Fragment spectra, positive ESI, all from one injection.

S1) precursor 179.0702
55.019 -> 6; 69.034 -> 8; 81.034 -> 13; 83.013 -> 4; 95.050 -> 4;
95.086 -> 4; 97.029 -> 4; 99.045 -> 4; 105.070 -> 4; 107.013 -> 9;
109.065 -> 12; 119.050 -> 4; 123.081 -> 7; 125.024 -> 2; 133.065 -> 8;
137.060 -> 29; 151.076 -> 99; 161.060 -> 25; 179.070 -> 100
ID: Composition C10H11O3+; not identified further. Elutes at 6.1 min.
Fragment ions: m/z 179.070 C10H11O3+ precursor; m/z 161.060 C10H9O2+ (loss of H2O); m/z 151.076 C9H11O2+ (loss of CO); m/z 137.060 C8H9O2+ (loss of C2H2O); m/z 133.065 C9H9O+ (loss of CH2O2); m/z 123.081 C8H11O+ (loss of C2O2); m/z 109.065 C7H9O+ (loss of C3H2O2); m/z 105.070 C8H9+ (loss of C2H2O3); m/z 97.029 C5H5O2+ (loss of C5H6O); m/z 95.086 C7H11+ (loss of C3O3); m/z 81.034 C5H5O+ (loss of C5H6O2); m/z 69.034 C4H5O+; m/z 55.019 C3H3O+

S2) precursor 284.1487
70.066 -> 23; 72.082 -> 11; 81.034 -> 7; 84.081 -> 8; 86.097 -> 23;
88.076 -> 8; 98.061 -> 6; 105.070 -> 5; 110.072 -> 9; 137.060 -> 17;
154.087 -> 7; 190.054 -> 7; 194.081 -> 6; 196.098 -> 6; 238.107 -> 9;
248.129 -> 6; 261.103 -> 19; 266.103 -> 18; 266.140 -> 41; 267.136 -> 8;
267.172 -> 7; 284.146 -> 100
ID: Unassigned. Elutes at 6.1 min.

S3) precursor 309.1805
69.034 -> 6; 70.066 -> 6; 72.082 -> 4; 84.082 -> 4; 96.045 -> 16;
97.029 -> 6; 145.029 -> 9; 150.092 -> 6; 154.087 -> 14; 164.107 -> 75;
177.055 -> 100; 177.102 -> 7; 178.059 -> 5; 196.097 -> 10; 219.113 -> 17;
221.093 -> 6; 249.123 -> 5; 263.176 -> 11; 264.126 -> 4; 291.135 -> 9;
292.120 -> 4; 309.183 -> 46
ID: Best ion formula, uncertain: C16H25N2O4+. Elutes at 6.1 min.
Fragment ions: m/z 309.183 C16H25N2O4+ precursor; m/z 263.176 C15H23N2O2+ (loss of CH2O2); m/z 221.093 C11H13N2O3+ (loss of C5H12O); m/z 219.113 C12H15N2O2+ (loss of C4H10O2); m/z 196.097 C10H14NO3+; m/z 177.102 C10H13N2O+; m/z 177.055 C10H9O3+; m/z 164.107 C10H14NO+; m/z 154.087 C8H12NO2+; m/z 150.092 C9H12NO+; m/z 145.029 C9H5O2+; m/z 97.029 C5H5O2+; m/z 96.045 C5H6NO+; m/z 84.082 C5H10N+; m/z 70.066 C4H8N+; m/z 69.034 C4H5O+

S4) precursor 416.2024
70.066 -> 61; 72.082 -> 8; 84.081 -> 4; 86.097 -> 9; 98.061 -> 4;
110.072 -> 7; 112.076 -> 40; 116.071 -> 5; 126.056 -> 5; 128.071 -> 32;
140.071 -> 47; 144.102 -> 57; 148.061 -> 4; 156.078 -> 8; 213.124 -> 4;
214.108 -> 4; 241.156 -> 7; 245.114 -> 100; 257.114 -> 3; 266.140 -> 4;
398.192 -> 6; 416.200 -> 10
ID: Likely formula C18H29N3O8 ([M+H]+, ion C18H30N3O8+). Elutes at 6.1 min.
Fragment ions: m/z 416.200 C18H30N3O8+ precursor; m/z 398.192 C18H28N3O7+ (loss of H2O); m/z 245.114 C10H17N2O5+; m/z 241.156 C12H21N2O3+; m/z 156.078 C6H10N3O2+; m/z 148.061 C5H10NO4+; m/z 144.102 C7H14NO2+; m/z 140.071 C7H10NO2+; m/z 128.071 C6H10NO2+; m/z 126.056 C6H8NO2+; m/z 116.071 C5H10NO2+; m/z 112.076 C6H10NO+; m/z 110.072 C5H8N3+; m/z 98.061 C5H8NO+; m/z 86.097 C5H12N+; m/z 72.082 C4H10N+; m/z 70.066 C4H8N+

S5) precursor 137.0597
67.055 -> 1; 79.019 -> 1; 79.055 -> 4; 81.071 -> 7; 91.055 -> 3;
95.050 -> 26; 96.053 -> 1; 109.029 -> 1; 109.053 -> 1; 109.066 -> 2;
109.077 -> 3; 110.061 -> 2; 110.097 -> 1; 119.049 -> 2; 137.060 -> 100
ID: Composition C8H9O2+; not identified further. Elutes at 6.2 min.
Fragment ions: m/z 137.060 C8H9O2+ precursor; m/z 119.049 C8H7O+ (loss of H2O); m/z 109.066 C7H9O+ (loss of CO); m/z 109.029 C6H5O2+ (loss of C2H4); m/z 95.050 C6H7O+ (loss of C2H2O); m/z 91.055 C7H7+ (loss of CH2O2); m/z 81.071 C6H9+ (loss of C2O2); m/z 79.055 C6H7+ (loss of C2H2O2)

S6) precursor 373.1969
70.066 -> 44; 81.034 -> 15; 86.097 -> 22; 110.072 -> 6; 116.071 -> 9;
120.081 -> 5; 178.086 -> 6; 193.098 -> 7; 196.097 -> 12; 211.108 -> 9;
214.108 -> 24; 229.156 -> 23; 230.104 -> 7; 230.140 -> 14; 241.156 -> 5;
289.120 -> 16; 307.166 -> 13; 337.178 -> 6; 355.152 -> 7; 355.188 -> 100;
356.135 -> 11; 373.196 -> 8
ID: Likely formula C17H28N2O7 ([M+H]+, ion C17H29N2O7+). Elutes at 6.1 min.
Fragment ions: m/z 373.196 C17H29N2O7+ precursor; m/z 355.188 C17H27N2O6+ (loss of H2O); m/z 337.178 C17H25N2O5+ (loss of 2 H2O); m/z 307.166 C16H23N2O4+ (loss of CH6O3); m/z 289.120 C15H17N2O4+ (loss of C2H12O3); m/z 241.156 C12H21N2O3+; m/z 230.140 C11H20NO4+; m/z 230.104 C10H16NO5+; m/z 229.156 C11H21N2O3+; m/z 214.108 C10H16NO4+; m/z 211.108 C10H15N2O3+; m/z 196.097 C10H14NO3+; m/z 193.098 C10H13N2O2+; m/z 178.086 C10H12NO2+; m/z 120.081 C8H10N+; m/z 116.071 C5H10NO2+; m/z 86.097 C5H12N+; m/z 81.034 C5H5O+; m/z 70.066 C4H8N+

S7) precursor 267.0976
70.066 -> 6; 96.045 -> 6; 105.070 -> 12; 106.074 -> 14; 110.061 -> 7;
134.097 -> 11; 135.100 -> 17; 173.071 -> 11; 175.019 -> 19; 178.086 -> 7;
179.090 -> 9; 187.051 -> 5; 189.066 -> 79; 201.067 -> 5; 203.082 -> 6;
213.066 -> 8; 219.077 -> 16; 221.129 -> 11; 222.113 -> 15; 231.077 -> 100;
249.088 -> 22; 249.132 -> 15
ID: Likely formula C12H14N2O5 ([M+H]+, ion C12H15N2O5+). Elutes at 6.2 min.
Fragment ions: m/z 249.088 C12H13N2O4+ (loss of H2O); m/z 231.077 C12H11N2O3+ (loss of 2 H2O); m/z 219.077 C11H11N2O3+ (loss of CH4O2); m/z 213.066 C12H9N2O2+ (loss of 3 H2O); m/z 203.082 C11H11N2O2+ (loss of CH2O2 + H2O); m/z 201.067 C11H9N2O2+ (loss of CH6O3); m/z 189.066 C10H9N2O2+ (loss of C2H6O3); m/z 187.051 C10H7N2O2+ (loss of C2H8O3); m/z 178.086 C10H12NO2+ (loss of C2H3NO3); m/z 173.071 C10H9N2O+ (loss of C2H6O4); m/z 134.097 C9H12N+; m/z 110.061 C6H8NO+; m/z 105.070 C8H9+; m/z 96.045 C5H6NO+; m/z 70.066 C4H8N+

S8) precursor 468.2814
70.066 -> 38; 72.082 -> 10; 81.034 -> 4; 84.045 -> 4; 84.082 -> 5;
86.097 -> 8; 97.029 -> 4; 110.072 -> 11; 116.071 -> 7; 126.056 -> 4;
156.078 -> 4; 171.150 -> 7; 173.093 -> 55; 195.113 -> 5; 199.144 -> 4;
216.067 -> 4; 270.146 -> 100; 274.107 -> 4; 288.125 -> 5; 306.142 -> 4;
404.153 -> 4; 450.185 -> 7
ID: Likely formula C22H37N5O6 ([M+H]+, ion C22H38N5O6+). Class: Polypeptides. Elutes at 6.1 min.
Fragment ions: m/z 306.142 C10H20N5O6+; m/z 270.146 C12H20N3O4+; m/z 195.113 C10H15N2O2+; m/z 173.093 C7H13N2O3+; m/z 171.150 C9H19N2O+; m/z 116.071 C5H10NO2+; m/z 110.072 C5H8N3+; m/z 86.097 C5H12N+; m/z 84.082 C5H10N+; m/z 84.045 C4H6NO+; m/z 81.034 C5H5O+; m/z 72.082 C4H10N+; m/z 70.066 C4H8N+

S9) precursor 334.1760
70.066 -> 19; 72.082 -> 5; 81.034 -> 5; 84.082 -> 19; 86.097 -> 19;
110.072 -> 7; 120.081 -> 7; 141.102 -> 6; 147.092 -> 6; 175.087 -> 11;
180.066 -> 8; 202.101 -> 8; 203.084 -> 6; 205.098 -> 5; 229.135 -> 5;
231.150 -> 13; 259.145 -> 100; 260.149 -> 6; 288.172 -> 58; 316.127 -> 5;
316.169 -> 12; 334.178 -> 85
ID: Likely formula C17H23N3O4 ([M+H]+, ion C17H24N3O4+). Elutes at 6.1 min.
Fragment ions: m/z 334.178 C17H24N3O4+ precursor; m/z 288.172 C16H22N3O2+ (loss of CH2O2); m/z 259.145 C15H19N2O2+ (loss of C2H5NO2); m/z 231.150 C14H19N2O+; m/z 229.135 C14H17N2O+; m/z 205.098 C11H13N2O2+; m/z 180.066 C9H10NO3+; m/z 175.087 C10H11N2O+; m/z 147.092 C9H11N2+; m/z 141.102 C7H13N2O+; m/z 120.081 C8H10N+; m/z 110.072 C5H8N3+; m/z 86.097 C5H12N+; m/z 84.082 C5H10N+; m/z 81.034 C5H5O+; m/z 72.082 C4H10N+; m/z 70.066 C4H8N+

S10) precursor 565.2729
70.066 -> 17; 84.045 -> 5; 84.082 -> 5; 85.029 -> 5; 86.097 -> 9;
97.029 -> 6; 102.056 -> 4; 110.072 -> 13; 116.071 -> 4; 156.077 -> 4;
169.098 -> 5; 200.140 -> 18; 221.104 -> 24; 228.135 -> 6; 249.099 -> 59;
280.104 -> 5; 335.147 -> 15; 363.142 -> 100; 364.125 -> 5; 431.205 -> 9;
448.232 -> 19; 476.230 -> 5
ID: Likely formula C24H36N8O8 ([M+H]+, ion C24H37N8O8+). Class: Polypeptides. Elutes at 6.1 min.
Fragment ions: m/z 448.232 C20H30N7O5+; m/z 431.205 C20H27N6O5+; m/z 363.142 C15H19N6O5+; m/z 280.104 C10H18NO8+; m/z 228.135 C10H18N3O3+; m/z 221.104 C10H13N4O2+; m/z 200.140 C9H18N3O2+; m/z 169.098 C8H13N2O2+; m/z 156.077 C6H10N3O2+; m/z 116.071 C5H10NO2+; m/z 110.072 C5H8N3+; m/z 102.056 C4H8NO2+; m/z 97.029 C5H5O2+; m/z 86.097 C5H12N+; m/z 85.029 C4H5O2+; m/z 84.082 C5H10N+; m/z 84.045 C4H6NO+; m/z 70.066 C4H8N+

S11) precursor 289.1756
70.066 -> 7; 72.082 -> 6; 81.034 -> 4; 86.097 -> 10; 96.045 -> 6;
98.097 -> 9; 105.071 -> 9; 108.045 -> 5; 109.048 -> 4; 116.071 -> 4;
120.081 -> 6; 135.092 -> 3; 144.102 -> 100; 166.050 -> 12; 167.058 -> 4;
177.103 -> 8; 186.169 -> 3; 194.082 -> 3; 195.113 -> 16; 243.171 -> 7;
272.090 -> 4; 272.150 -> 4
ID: Composition C13H25N2O5+; not identified further. Class: Carboxylic acids and derivatives. Elutes at 6.1 min.
Fragment ions: m/z 272.150 C13H22NO5+ (loss of NH3); m/z 243.171 C12H23N2O3+ (loss of CH2O2); m/z 195.113 C10H15N2O2+ (loss of C3H10O3); m/z 177.103 C10H13N2O+; m/z 144.102 C7H14NO2+; m/z 120.081 C8H10N+; m/z 116.071 C5H10NO2+; m/z 108.045 C6H6NO+; m/z 105.071 C8H9+; m/z 98.097 C6H12N+; m/z 96.045 C5H6NO+; m/z 86.097 C5H12N+; m/z 81.034 C5H5O+; m/z 72.082 C4H10N+; m/z 70.066 C4H8N+

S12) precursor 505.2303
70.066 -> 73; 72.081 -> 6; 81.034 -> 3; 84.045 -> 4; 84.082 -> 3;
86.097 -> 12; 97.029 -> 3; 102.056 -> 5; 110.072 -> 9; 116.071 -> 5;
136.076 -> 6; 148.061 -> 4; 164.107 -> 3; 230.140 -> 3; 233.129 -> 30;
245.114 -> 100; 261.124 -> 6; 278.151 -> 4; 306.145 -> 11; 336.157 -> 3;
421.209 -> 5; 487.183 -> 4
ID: Likely formula C24H32N4O8 ([M+H]+, ion C24H33N4O8+). Elutes at 6.1 min.
Chance of each structure for C24H32N4O8 [M+H]+: O=C(O)CCC(NC(=O)C1CCCN1C(=O)C(Cc1ccc(O)cc1)NC(=O)C1CCCN1)C(=O)O (in silico): 0.16; something else: 0.84
Fragment ions: m/z 421.209 C20H29N4O6+ (loss of C4H4O2); m/z 306.145 C15H20N3O4+; m/z 278.151 C14H20N3O3+; m/z 261.124 C14H17N2O3+; m/z 245.114 C10H17N2O5+; m/z 233.129 C13H17N2O2+; m/z 136.076 C8H10NO+; m/z 116.071 C5H10NO2+; m/z 110.072 C5H8N3+; m/z 102.056 C4H8NO2+; m/z 86.097 C5H12N+; m/z 72.081 C4H10N+; m/z 70.066 C4H8N+

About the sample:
Source given for the study: cereal vinegar sediment (food)
Instrument: Q Exactive HF-X
Material: cereal vinegar sediment
Method: positive mode, HSS T3, Q Exactive HF-X
Extract: 80% methanol
Project: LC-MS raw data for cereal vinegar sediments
